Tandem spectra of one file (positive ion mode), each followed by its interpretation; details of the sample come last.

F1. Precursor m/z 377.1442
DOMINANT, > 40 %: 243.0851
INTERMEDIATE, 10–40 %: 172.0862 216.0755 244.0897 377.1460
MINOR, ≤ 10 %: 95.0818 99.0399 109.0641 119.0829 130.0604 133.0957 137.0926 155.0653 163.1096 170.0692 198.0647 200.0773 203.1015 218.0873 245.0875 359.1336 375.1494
Tentative: Riboflavin (C17H20N4O6, [M+H]+), C(O)(C(O)CO)C(O)Cn1c2nc(=O)[nH]c(=O)c-2nc2cc(C)c(C)cc21, or a close isomer. Class: Organoheterocyclic compounds / Pteridines and derivatives. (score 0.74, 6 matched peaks). tR 2.7 min.
Assigned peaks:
- 172.0862: C10H10N3+
- 243.0851: C11H15O6+
- 359.1336: C17H19N4O5+ (H2O lost)
- 377.1460: C17H21N4O6+ precursor

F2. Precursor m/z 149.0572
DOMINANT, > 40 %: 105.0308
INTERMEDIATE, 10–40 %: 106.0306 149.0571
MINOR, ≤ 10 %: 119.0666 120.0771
Ion formula C7H10NaO2+; adduct and structure open. Confidence 0.94. tR 5.6 min.
Assigned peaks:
- 105.0308: C5H6NaO+ (C2H4O lost)
- 149.0571: C7H10NaO2+ precursor

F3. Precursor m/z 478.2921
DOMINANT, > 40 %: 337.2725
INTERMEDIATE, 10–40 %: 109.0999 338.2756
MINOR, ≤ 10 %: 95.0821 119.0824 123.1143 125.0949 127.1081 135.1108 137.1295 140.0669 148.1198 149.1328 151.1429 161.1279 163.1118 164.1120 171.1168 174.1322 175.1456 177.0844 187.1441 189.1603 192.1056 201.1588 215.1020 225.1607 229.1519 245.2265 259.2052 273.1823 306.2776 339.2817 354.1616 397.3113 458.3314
Fragments are those of a lysophosphatidylethanolamine. Mass fits LPE 18:2, C23H44NO7P, as [M+H]+. The chain is known only by its carbons and double bonds. tR 5.7 min.
Assigned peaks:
- 149.1328: C11H17+
- 163.1118: C11H15O+
- 171.1168: C13H15+
- 225.1607: C10H26O3P+
- 306.2776: C20H36NO+
- 337.2725: C21H37O3+

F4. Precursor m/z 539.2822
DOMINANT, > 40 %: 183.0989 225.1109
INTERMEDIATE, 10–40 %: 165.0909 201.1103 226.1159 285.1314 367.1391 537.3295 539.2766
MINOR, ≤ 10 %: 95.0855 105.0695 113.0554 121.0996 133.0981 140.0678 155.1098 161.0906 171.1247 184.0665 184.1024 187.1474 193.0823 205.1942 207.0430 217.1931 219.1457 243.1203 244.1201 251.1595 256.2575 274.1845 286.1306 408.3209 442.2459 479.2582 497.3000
C26H44NaO10+; most likely C26H44O10 as [M+Na]+. No structure assigned. Confidence 0.92. tR 6.5 min.
Assigned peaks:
- 95.0855: C7H11+
- 105.0695: C8H9+
- 165.0909: C10H13O2+
- 183.0989: C8H16NaO3+
- 187.1474: C14H19+
- 193.0823: C9H14NaO3+
- 201.1103: C8H18NaO4+
- 205.1942: C15H25+
- 225.1109: C12H17O4+
- 243.1203: C10H20NaO5+
- 285.1314: C12H22NaO6+
- 539.2766: C26H44NaO10+ precursor

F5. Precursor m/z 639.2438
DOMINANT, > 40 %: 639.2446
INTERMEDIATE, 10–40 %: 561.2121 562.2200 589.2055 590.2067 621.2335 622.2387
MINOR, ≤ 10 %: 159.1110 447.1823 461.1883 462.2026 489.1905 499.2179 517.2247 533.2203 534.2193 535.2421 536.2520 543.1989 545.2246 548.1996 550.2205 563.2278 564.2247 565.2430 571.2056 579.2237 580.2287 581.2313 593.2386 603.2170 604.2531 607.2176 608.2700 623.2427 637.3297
C35H35N4O8+; most likely C35H34N4O8 as [M+H]+. No structure assigned. Likely class: Tetrapyrroles and derivatives. Confidence 0.95. tR 6.6 min.
Assigned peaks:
- 447.1823: C28H23N4O2+
- 462.2026: C26H28N3O5+
- 517.2247: C32H29N4O3+
- 533.2203: C32H29N4O4+
- 536.2520: C33H34N3O4+
- 543.1989: C32H31O8+ (C3H4N4 lost)
- 548.1996: C29H30N3O8+ (C6H5N lost)
- 561.2121: C33H29N4O5+ (C2H6O3 lost)
- 563.2278: C33H31N4O5+ (C2H4O3 lost)
- 565.2430: C33H33N4O5+ (C2H2O3 lost)
- 571.2056: C32H31N2O8+ (C3H4N2 lost)
- 579.2237: C33H31N4O6+ (C2H4O2 lost)
- 580.2287: C33H32N4O6+•
- 589.2055: C34H29N4O6+ (CH6O2 lost)
- 593.2386: C34H33N4O6+ (CH2O2 lost)
- 607.2176: C34H31N4O7+ (CH4O lost)
- 621.2335: C35H33N4O7+ (H2O lost)
- 622.2387: C35H34N4O7+•
- 639.2446: C35H35N4O8+ precursor

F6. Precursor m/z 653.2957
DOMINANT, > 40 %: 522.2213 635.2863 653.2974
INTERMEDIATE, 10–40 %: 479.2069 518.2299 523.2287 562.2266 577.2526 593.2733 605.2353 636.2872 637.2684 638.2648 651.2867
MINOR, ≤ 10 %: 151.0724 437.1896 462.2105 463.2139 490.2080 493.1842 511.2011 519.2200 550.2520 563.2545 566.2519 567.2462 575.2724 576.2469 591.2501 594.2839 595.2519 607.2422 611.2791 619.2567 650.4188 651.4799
Ion formula C37H41N4O7+; adduct and structure open. Likely class: Tetrapyrroles and derivatives. Confidence 0.95. tR 7.3 min.
Assigned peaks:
- 511.2011: C34H27N2O3+
- 519.2200: C35H27N4O+
- 522.2213: C28H32N3O7+
- 523.2287: C28H33N3O7+•
- 550.2520: C30H36N3O7+
- 563.2545: C35H35N2O5+ (C2H6N2O2 lost)
- 566.2519: C35H36NO6+ (C2H5N3O lost)
- 567.2462: C34H35N2O6+ (C3H6N2O lost)
- 575.2724: C33H39N2O7+ (C4H2N2 lost)
- 576.2469: C35H34N3O5+ (C2H7NO2 lost)
- 591.2501: C36H35N2O6+ (CH6N2O lost)
- 593.2733: C35H37N4O5+ (C2H4O2 lost)
- 595.2519: C34H35N4O6+ (C3H6O lost)
- 607.2422: C36H35N2O7+ (CH6N2 lost)
- 619.2567: C36H35N4O6+ (CH6O lost)
- 635.2863: C37H39N4O6+ (H2O lost)
- 637.2684: C36H37N4O7+ (CH4 lost)
- 653.2974: C37H41N4O7+ precursor
Candidates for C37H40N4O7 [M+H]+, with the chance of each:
- 0.31 Haplophytine, COc1c(C23CCN(C)C4(CCC(=O)N4c4c(O)cccc42)C3=O)cc2c(c1OC)N(C)C1C=CC34CCCN5CCC21C53OC(=O)C4
- 0.69 not listed

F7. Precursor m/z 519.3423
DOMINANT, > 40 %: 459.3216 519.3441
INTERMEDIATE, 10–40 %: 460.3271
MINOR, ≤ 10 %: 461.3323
Ion formula C32H48NaO4+; adduct and structure open. Another ion of the same compound would help confirm this. Confidence 0.94. tR 8.0 min.
Assigned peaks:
- 459.3216: C30H44NaO2+ (C2H4O2 lost)

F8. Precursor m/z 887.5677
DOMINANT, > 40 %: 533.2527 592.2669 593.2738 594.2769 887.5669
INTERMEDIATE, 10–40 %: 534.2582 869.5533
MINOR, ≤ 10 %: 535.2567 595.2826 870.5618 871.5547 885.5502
C55H75N4O6+; most likely C55H74N4O6 as [M+H]+. No structure assigned. Likely class: Tetrapyrroles and derivatives. Confidence 0.98. tR 10.1 min.
Assigned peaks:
- 533.2527: C33H33N4O3+
- 592.2669: C37H38NO6+
- 593.2738: C35H37N4O5+
- 869.5533: C55H73N4O5+ (H2O lost)
- 887.5669: C55H75N4O6+ precursor

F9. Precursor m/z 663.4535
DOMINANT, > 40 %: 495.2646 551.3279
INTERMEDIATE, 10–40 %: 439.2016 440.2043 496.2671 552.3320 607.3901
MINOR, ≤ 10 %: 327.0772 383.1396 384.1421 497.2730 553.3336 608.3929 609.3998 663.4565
[M+H]+ of Tris(2,4-di-tert-butylphenyl)phosphate (C42H63O4P); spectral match. CC(C)(C)c1ccc(OP(=O)(Oc2ccc(C(C)(C)C)cc2C(C)(C)C)Oc2ccc(C(C)(C)C)cc2C(C)(C)C)c(C(C)(C)C)c1. Class: Organic acids and derivatives > Organic phosphoric acids and derivatives. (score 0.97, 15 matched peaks). tR 10.3 min.
Assigned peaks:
- 327.0772: C18H16O4P+
- 383.1396: C22H24O4P+
- 439.2016: C26H32O4P+
- 495.2646: C30H40O4P+
- 551.3279: C34H48O4P+
- 607.3901: C38H56O4P+ (C4H8 lost)
- 663.4565: C42H64O4P+ precursor

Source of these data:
Source: Atta texana
Instrument: maXis
Study design: A laboratory Atta texana fungus garden fed maple leaves was deconstructed into maple leaves, four fungus garden layers (A to D, top to bottom) and three trash locations (top, middle, bottom). Extracts were profiled by LC-MS/MS to map how molecules change as plant material passes through the garden.
Method: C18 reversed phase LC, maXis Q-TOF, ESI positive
Extract: dichloromethane-methanol (2:1)
Material: fungus garden
Setting: fungus garden layer C
Data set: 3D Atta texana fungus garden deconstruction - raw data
Keywords: Atta texana, Fungus-growing Atta texana
